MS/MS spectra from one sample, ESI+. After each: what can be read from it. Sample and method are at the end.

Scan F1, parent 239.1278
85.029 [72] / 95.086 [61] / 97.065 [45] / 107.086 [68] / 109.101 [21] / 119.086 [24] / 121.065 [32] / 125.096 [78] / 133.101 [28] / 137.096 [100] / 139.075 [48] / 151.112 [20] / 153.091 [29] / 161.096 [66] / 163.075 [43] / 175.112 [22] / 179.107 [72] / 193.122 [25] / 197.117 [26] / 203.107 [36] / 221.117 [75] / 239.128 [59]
Assigned ions: 137.096 C9H13O+, 125.096 C8H13O+. C13H19O4+; most likely C13H18O4 as [M+H]+. No structure assigned. (p = 0.96). Elutes at 6.1 min.

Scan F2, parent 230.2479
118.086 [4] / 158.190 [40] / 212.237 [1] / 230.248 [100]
Ion formula C14H32NO+; adduct and structure open. (p = 1.00). Elutes at 6.1 min.

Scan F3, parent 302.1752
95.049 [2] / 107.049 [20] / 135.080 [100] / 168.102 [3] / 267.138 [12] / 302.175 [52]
Ion formula C18H24NO3+; adduct and structure open. Class: Benzene and substituted derivatives. (p = 1.00). Elutes at 6.0 min.

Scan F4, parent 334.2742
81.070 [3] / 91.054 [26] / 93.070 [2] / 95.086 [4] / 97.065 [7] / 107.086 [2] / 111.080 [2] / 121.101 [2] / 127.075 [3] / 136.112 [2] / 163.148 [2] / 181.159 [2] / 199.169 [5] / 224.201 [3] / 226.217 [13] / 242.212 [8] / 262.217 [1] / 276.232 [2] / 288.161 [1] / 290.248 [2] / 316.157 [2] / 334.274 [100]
C21H36NO2+; most likely C21H36NO2 as [M]+. No structure assigned. (p = 0.76). Elutes at 6.1 min.

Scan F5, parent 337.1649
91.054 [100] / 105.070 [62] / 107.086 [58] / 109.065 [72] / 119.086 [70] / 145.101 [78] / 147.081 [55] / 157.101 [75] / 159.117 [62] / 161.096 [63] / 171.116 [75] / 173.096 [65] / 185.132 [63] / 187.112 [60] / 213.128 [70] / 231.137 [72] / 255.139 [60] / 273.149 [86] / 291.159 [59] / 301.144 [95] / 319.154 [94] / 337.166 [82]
Main product ions: 301.144 C18H21O4+, 91.054 C7H7+. C18H25O6+; most likely C18H24O6 as [M+H]+. No structure assigned. (p = 0.94). Elutes at 6.0 min.

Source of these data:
Source given for the study: environmental samples
Instrument: Q Exactive
Study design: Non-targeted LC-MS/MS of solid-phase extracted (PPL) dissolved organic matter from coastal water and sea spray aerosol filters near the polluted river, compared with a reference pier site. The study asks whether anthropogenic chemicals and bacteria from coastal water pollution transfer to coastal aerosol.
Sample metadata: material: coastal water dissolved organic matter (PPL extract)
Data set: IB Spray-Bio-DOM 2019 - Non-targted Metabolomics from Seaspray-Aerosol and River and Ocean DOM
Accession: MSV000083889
